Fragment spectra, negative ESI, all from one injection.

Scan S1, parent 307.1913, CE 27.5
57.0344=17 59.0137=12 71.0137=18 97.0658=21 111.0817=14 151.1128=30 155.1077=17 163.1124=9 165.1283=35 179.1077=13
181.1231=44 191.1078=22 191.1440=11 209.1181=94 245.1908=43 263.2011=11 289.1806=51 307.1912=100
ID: Composition C18H27O4-; not identified further.
Assigned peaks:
  307.1912 = C18H27O4- precursor
  289.1806 = C18H25O3- loss of H2O
  245.1908 = C17H25O- loss of CH2O3
  209.1181 = C12H17O3- loss of C6H10O
  191.1440 = C13H19O-
  191.1078 = C12H15O2-
  181.1231 = C11H17O2-
  179.1077 = C11H15O2-
  165.1283 = C11H17O-
  163.1124 = C11H15O-
  155.1077 = C9H15O2-
  151.1128 = C10H15O-
  111.0817 = C7H11O-
  97.0658 = C6H9O-
  71.0137 = C3H3O2-
  59.0137 = C2H3O2-
  57.0344 = C3H5O-

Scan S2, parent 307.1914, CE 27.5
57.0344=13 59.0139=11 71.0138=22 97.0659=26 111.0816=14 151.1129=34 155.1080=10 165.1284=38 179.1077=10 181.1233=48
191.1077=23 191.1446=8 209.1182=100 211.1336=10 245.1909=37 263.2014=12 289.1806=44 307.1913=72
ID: Composition C18H27O4-; not identified further.
Assigned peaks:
  307.1913 = C18H27O4- precursor
  289.1806 = C18H25O3- loss of H2O
  263.2014 = C17H27O2- loss of CO2
  245.1909 = C17H25O- loss of CH2O3
  211.1336 = C12H19O3- loss of C6H8O
  209.1182 = C12H17O3- loss of C6H10O
  191.1446 = C13H19O-
  191.1077 = C12H15O2-
  181.1233 = C11H17O2-
  179.1077 = C11H15O2-
  165.1284 = C11H17O-
  155.1080 = C9H15O2-
  151.1129 = C10H15O-
  111.0816 = C7H11O-
  97.0659 = C6H9O-
  71.0138 = C3H3O2-
  59.0139 = C2H3O2-
  57.0344 = C3H5O-

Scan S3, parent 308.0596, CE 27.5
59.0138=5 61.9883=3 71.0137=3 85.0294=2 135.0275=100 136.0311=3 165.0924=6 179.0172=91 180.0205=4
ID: Ion C14H14NO5S-, likely [M-H]- of C14H15NO5S; structure open. Likely class: Carboxylic acids and derivatives.
Assigned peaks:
  179.0172 = C9H7O2S-
  135.0275 = C8H7S-
  59.0138 = C2H3O2-

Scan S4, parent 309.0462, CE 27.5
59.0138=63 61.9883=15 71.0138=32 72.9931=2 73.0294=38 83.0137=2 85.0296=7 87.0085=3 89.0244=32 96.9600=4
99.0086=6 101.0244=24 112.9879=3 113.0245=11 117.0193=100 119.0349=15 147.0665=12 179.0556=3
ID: Composition C10H13O11-; not identified further.
Assigned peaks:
  147.0665 = C6H11O4-
  119.0349 = C4H7O4-
  117.0193 = C4H5O4-
  113.0245 = C5H5O3-
  101.0244 = C4H5O3-
  99.0086 = C4H3O3-
  89.0244 = C3H5O3-
  85.0296 = C4H5O2-
  73.0294 = C3H5O2-
  71.0138 = C3H3O2-
  59.0138 = C2H3O2-

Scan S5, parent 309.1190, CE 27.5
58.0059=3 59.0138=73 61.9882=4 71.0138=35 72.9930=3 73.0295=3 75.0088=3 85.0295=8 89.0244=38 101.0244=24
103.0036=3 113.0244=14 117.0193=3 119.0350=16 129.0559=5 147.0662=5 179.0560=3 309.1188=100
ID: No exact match. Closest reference: Trehalose, OCC1OC(OC2OC(CO)C(O)C(O)C2O)C(O)C(O)C1O ([M-H]- 341.1089), shifted by -31.9898 (-O2). So [M-H]- of C12H22O9. Reads as two oxygens fewer.
Assigned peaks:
  309.1188 = C12H21O9- precursor
  179.0560 = C6H11O6-
  147.0662 = C6H11O4-
  129.0559 = C6H9O3-
  119.0350 = C4H7O4-
  113.0244 = C5H5O3-
  101.0244 = C4H5O3-
  89.0244 = C3H5O3-
  85.0295 = C4H5O2-
  73.0295 = C3H5O2-
  72.9930 = C2HO3-
  71.0138 = C3H3O2-
  59.0138 = C2H3O2-

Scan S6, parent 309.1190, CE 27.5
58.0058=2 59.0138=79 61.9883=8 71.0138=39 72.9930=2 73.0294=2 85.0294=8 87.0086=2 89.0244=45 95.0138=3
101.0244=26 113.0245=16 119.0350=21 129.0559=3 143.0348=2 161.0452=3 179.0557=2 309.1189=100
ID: Composition C12H21O9-; not identified further.
Assigned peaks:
  309.1189 = C12H21O9- precursor
  161.0452 = C6H9O5-
  119.0350 = C4H7O4-
  113.0245 = C5H5O3-
  101.0244 = C4H5O3-
  95.0138 = C5H3O2-
  89.0244 = C3H5O3-
  85.0294 = C4H5O2-
  71.0138 = C3H3O2-
  59.0138 = C2H3O2-

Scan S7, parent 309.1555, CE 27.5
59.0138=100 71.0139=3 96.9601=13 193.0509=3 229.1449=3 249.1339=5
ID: Composition C13H25O8-; not identified further.
Assigned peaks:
  249.1339 = C11H21O6- loss of C2H4O2
  59.0138 = C2H3O2-

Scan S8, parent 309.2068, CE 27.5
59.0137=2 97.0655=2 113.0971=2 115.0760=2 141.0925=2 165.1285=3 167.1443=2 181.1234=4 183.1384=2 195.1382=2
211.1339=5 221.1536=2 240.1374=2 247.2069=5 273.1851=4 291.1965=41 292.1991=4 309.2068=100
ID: Composition C18H29O4-; not identified further. Likely class: Fatty Acyls.
Assigned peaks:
  309.2068 = C18H29O4- precursor
  291.1965 = C18H27O3- loss of H2O
  247.2069 = C17H27O- loss of CH2O3
  211.1339 = C12H19O3- loss of C6H10O
  181.1234 = C11H17O2-
  165.1285 = C11H17O-
  141.0925 = C8H13O2-
  115.0760 = C6H11O2-
  113.0971 = C7H13O-
  97.0655 = C6H9O-
  59.0137 = C2H3O2-

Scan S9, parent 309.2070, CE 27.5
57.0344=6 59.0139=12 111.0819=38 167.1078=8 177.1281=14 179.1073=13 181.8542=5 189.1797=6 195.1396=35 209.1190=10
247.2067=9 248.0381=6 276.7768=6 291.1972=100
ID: Composition C18H29O4-; not identified further. Likely class: Fatty Acyls.
Assigned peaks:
  291.1972 = C18H27O3- loss of H2O
  247.2067 = C17H27O- loss of CH2O3
  209.1190 = C12H17O3-
  195.1396 = C12H19O2-
  179.1073 = C11H15O2-
  177.1281 = C12H17O-
  167.1078 = C10H15O2-
  111.0819 = C7H11O-
  59.0139 = C2H3O2-
  57.0344 = C3H5O-

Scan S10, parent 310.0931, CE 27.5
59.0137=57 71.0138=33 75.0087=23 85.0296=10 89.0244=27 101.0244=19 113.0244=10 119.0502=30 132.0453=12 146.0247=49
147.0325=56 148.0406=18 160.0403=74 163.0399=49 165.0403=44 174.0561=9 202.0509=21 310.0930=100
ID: Ion C14H16NO7-, likely [M-H]- of C14H17NO7; structure open.
Assigned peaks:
  310.0930 = C14H16NO7- precursor
  202.0509 = C11H8NO3-
  174.0561 = C10H8NO2-
  165.0403 = C5H9O6-
  163.0399 = C9H7O3-
  160.0403 = C9H6NO2-
  148.0406 = C8H6NO2-
  147.0325 = C8H5NO2-•
  132.0453 = C8H6NO-
  119.0502 = C8H7O-
  113.0244 = C5H5O3-
  101.0244 = C4H5O3-
  89.0244 = C3H5O3-
  85.0296 = C4H5O2-
  75.0087 = C2H3O3-
  71.0138 = C3H3O2-
  59.0137 = C2H3O2-

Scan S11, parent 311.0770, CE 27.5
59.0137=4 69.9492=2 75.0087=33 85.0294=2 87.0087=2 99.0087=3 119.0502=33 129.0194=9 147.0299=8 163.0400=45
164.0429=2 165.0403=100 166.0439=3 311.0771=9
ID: Ion C14H15O8-, likely [M-H]- of C14H16O8; structure open. Likely class: Cinnamic acids and derivatives.
Assigned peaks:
  311.0771 = C14H15O8- precursor
  165.0403 = C5H9O6-
  163.0400 = C9H7O3-
  147.0299 = C5H7O5-
  129.0194 = C5H5O4-
  119.0502 = C8H7O-
  75.0087 = C2H3O3-

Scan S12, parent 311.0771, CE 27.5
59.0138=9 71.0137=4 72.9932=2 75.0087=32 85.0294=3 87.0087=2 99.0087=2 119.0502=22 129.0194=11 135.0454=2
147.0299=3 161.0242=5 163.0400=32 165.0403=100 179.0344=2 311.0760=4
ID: Ion C14H15O8-, likely [M-H]- of C14H16O8; structure open. Likely class: Cinnamic acids and derivatives.
Assigned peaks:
  311.0760 = C14H15O8- precursor
  165.0403 = C5H9O6-
  163.0400 = C9H7O3-
  161.0242 = C9H5O3-
  129.0194 = C5H5O4-
  119.0502 = C8H7O-
  75.0087 = C2H3O3-
  71.0137 = C3H3O2-
  59.0138 = C2H3O2-

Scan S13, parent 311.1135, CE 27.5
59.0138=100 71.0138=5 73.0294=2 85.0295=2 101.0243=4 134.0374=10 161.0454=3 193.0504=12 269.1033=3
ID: Ion C15H19O7-, likely [M-H]- of C15H20O7; structure open.
Ranked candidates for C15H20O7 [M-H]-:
  CC(=O)OCC1OC(OCc2ccccc2)C(O)C(O)C1O, p=0.20
  other, p=0.80
Assigned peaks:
  193.0504 = C10H9O4-
  134.0374 = C8H6O2-•
  101.0243 = C4H5O3-
  71.0138 = C3H3O2-
  59.0138 = C2H3O2-

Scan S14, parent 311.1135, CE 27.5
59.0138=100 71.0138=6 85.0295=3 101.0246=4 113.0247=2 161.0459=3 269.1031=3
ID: Ion C15H19O7-, likely [M-H]- of C15H20O7; structure open.
Ranked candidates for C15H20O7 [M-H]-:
  CC(=O)OCC1OC(OCc2ccccc2)C(O)C(O)C1O, p=0.20
  other, p=0.80
Assigned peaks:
  101.0246 = C4H5O3-
  71.0138 = C3H3O2-
  59.0138 = C2H3O2-

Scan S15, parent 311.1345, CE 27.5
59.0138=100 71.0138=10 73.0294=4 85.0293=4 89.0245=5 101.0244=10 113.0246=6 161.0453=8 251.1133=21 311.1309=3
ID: Composition C12H23O9-; not identified further.
Assigned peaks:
  251.1133 = C10H19O7- loss of C2H4O2
  161.0453 = C6H9O5-
  113.0246 = C5H5O3-
  101.0244 = C4H5O3-
  89.0245 = C3H5O3-
  85.0293 = C4H5O2-
  71.0138 = C3H3O2-
  59.0138 = C2H3O2-

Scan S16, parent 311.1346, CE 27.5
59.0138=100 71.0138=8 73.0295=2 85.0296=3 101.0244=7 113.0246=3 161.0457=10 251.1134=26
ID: Composition C12H23O9-; not identified further.
Assigned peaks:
  251.1134 = C10H19O7- loss of C2H4O2
  161.0457 = C6H9O5-
  101.0244 = C4H5O3-
  71.0138 = C3H3O2-
  59.0138 = C2H3O2-

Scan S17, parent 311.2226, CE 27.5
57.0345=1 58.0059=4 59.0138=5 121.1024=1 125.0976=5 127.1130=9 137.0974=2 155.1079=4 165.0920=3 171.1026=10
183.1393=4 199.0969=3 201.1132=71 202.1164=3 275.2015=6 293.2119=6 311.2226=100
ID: Composition C18H31O4-; not identified further. Likely class: Fatty Acyls.
Assigned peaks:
  311.2226 = C18H31O4- precursor
  293.2119 = C18H29O3- loss of H2O
  275.2015 = C18H27O2- loss of 2 H2O
  201.1132 = C10H17O4-
  183.1393 = C11H19O2-
  171.1026 = C9H15O3-
  165.0920 = C10H13O2-
  155.1079 = C9H15O2-
  127.1130 = C8H15O-
  125.0976 = C8H13O-
  59.0138 = C2H3O2-

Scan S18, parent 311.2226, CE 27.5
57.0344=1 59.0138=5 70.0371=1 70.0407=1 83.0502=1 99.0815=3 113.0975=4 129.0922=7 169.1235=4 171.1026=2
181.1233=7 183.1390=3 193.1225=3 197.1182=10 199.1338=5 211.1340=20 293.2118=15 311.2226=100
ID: Composition C18H31O4-; not identified further.
Assigned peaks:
  311.2226 = C18H31O4- precursor
  293.2118 = C18H29O3- loss of H2O
  211.1340 = C12H19O3-
  199.1338 = C11H19O3-
  197.1182 = C11H17O3-
  183.1390 = C11H19O2-
  181.1233 = C11H17O2-
  171.1026 = C9H15O3-
  169.1235 = C10H17O2-
  129.0922 = C7H13O2-
  113.0975 = C7H13O-
  99.0815 = C6H11O-
  83.0502 = C5H7O-
  59.0138 = C2H3O2-
  57.0344 = C3H5O-

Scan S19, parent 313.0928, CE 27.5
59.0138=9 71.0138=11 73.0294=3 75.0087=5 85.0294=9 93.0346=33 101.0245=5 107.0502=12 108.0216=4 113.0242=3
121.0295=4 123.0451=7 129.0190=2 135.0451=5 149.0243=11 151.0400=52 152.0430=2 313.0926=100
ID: Ion C14H17O8-, likely [M-H]- of C14H18O8; structure open. Likely class: Organooxygen compounds.
Assigned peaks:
  313.0926 = C14H17O8- precursor
  151.0400 = C8H7O3-
  149.0243 = C8H5O3-
  135.0451 = C8H7O2-
  129.0190 = C5H5O4-
  123.0451 = C7H7O2-
  121.0295 = C7H5O2-
  113.0242 = C5H5O3-
  107.0502 = C7H7O-
  101.0245 = C4H5O3-
  93.0346 = C6H5O-
  85.0294 = C4H5O2-
  75.0087 = C2H3O3-
  73.0294 = C3H5O2-
  71.0138 = C3H3O2-
  59.0138 = C2H3O2-

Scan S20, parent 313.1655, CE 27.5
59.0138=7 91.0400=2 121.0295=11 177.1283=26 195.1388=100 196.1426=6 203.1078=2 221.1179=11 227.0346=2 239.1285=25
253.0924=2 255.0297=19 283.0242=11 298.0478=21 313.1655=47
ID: Composition C16H25O6-; not identified further.
Assigned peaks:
  313.1655 = C16H25O6- precursor
  239.1285 = C13H19O4- loss of C3H6O2
  221.1179 = C13H17O3- loss of C3H8O3
  195.1388 = C12H19O2-
  177.1283 = C12H17O-
  121.0295 = C7H5O2-
  59.0138 = C2H3O2-

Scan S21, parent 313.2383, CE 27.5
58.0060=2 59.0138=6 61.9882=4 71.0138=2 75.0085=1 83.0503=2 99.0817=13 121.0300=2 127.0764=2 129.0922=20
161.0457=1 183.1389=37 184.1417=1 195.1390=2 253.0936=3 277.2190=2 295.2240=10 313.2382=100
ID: C18H34O4, [M-H]-: FA 18:1;O2 or an isomer (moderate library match). (fatty acid).
Assigned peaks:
  313.2382 = C18H33O4- precursor
  195.1390 = C12H19O2-
  183.1389 = C11H19O2-
  129.0922 = C7H13O2-
  127.0764 = C7H11O2-
  99.0817 = C6H11O-

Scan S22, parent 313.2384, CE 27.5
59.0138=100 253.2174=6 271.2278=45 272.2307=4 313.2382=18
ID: Ion C18H33O4-, likely [M-H]- of C18H34O4; structure open. Likely class: Fatty Acyls.
Ranked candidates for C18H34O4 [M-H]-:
  11-acetyloxyhexadecanoic acid, CCCCCC(CCCCCCCCCC(=O)O)OC(C)=O, p=0.10
  8-acetyloxyhexadecanoic acid, CCCCCCCCC(CCCCCCC(=O)O)OC(C)=O, p=0.10
  7-acetyloxyhexadecanoic acid, CCCCCCCCCC(CCCCCC(=O)O)OC(C)=O, p=0.08
  9-acetyloxyhexadecanoic acid, CCCCCCCC(CCCCCCCC(=O)O)OC(C)=O, p=0.07
  other, p=0.65
Assigned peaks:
  313.2382 = C18H33O4- precursor
  271.2278 = C16H31O3- loss of C2H2O
  253.2174 = C16H29O2- loss of C2H4O2
  59.0138 = C2H3O2-

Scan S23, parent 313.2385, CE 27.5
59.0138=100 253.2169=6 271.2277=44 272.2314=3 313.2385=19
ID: Ion C18H33O4-, likely [M-H]- of C18H34O4; structure open. Likely class: Fatty Acyls.
Ranked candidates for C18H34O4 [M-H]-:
  11-acetyloxyhexadecanoic acid, CCCCCC(CCCCCCCCCC(=O)O)OC(C)=O, p=0.10
  8-acetyloxyhexadecanoic acid, CCCCCCCCC(CCCCCCC(=O)O)OC(C)=O, p=0.10
  7-acetyloxyhexadecanoic acid, CCCCCCCCCC(CCCCCC(=O)O)OC(C)=O, p=0.08
  9-acetyloxyhexadecanoic acid, CCCCCCCC(CCCCCCCC(=O)O)OC(C)=O, p=0.07
  other, p=0.65
Assigned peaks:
  313.2385 = C18H33O4- precursor
  271.2277 = C16H31O3- loss of C2H2O
  253.2169 = C16H29O2- loss of C2H4O2
  59.0138 = C2H3O2-

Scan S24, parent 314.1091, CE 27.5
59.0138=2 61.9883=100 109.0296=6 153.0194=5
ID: Formula only (level 4): ion C10H20NO10-; adduct uncertain.
Assigned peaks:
  153.0194 = C7H5O4-
  109.0296 = C6H5O2-

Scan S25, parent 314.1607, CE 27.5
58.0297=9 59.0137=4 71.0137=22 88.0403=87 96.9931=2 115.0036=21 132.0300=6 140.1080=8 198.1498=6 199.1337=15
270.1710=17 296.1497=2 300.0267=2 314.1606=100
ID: Ion C15H24NO6-, likely [M-H]- of C15H25NO6; structure open. Likely class: Carboxylic acids and derivatives.
Assigned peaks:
  314.1606 = C15H24NO6- precursor
  270.1710 = C14H24NO4- loss of CO2
  199.1337 = C11H19O3-
  198.1498 = C11H20NO2-
  140.1080 = C8H14NO-
  132.0300 = C4H6NO4-
  115.0036 = C4H3O4-
  88.0403 = C3H6NO2-
  71.0137 = C3H3O2-
  59.0137 = C2H3O2-
  58.0297 = C2H4NO-

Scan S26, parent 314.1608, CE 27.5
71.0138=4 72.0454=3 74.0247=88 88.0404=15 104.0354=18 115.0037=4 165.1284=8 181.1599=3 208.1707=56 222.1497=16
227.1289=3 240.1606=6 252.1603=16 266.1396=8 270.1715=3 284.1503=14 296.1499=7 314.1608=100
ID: Ion C15H24NO6-, likely [M-H]- of C15H25NO6; structure open. Likely class: Carboxylic acids and derivatives.
Assigned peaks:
  314.1608 = C15H24NO6- precursor
  296.1499 = C15H22NO5- loss of H2O
  284.1503 = C14H22NO5- loss of CH2O
  266.1396 = C14H20NO4- loss of CH4O2
  252.1603 = C14H22NO3- loss of CH2O3
  240.1606 = C13H22NO3- loss of C2H2O3
  222.1497 = C13H20NO2- loss of C2H4O4
  208.1707 = C13H22NO-
  165.1284 = C11H17O-
  104.0354 = C3H6NO3-
  88.0404 = C3H6NO2-
  74.0247 = C2H4NO2-

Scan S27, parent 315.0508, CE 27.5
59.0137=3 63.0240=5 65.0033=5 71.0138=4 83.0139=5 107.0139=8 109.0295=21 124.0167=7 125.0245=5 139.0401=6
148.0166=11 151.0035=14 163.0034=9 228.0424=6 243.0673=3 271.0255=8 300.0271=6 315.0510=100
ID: Composition C16H11O7-; not identified further.
Assigned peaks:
  315.0510 = C16H11O7- precursor
  300.0271 = C15H8O7-•
  243.0673 = C14H11O4- loss of C2O3
  228.0424 = C13H8O4-•
  125.0245 = C6H5O3-
  124.0167 = C6H4O3-•
  109.0295 = C6H5O2-
  83.0139 = C4H3O2-
  71.0138 = C3H3O2-
  65.0033 = C4HO-
  63.0240 = C5H3-
  59.0137 = C2H3O2-

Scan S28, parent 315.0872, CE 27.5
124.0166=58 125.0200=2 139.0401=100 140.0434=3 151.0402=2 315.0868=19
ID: Composition C17H15O6-; not identified further.
Assigned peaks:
  315.0868 = C17H15O6- precursor
  139.0401 = C7H7O3-
  124.0166 = C6H4O3-•

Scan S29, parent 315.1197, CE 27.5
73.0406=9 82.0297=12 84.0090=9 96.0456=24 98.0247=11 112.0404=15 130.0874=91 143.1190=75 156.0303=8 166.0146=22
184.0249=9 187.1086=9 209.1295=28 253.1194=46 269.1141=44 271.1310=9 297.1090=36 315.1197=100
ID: Composition C13H19N2O7-; not identified further. Likely class: Carboxylic acids and derivatives.
Assigned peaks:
  315.1197 = C13H19N2O7- precursor
  297.1090 = C13H17N2O6- loss of H2O
  271.1310 = C12H19N2O5- loss of CO2
  269.1141 = C12H17N2O5- loss of CH2O2
  253.1194 = C12H17N2O4- loss of CH2O3
  209.1295 = C11H17N2O2-
  187.1086 = C8H15N2O3-
  184.0249 = C7H6NO5-
  166.0146 = C7H4NO4-
  156.0303 = C6H6NO4-
  143.1190 = C7H15N2O-
  130.0874 = C6H12NO2-
  112.0404 = C5H6NO2-
  98.0247 = C4H4NO2-
  96.0456 = C5H6NO-
  84.0090 = C3H2NO2-
  82.0297 = C4H4NO-
  73.0406 = C2H5N2O-

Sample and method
Organism listed for the study: Robinia pseudoacacia
Acquired on: Q Exactive
Dataset: Reference metabolome of Robinia pseudoacacia, several tissues, redundant spectra removed
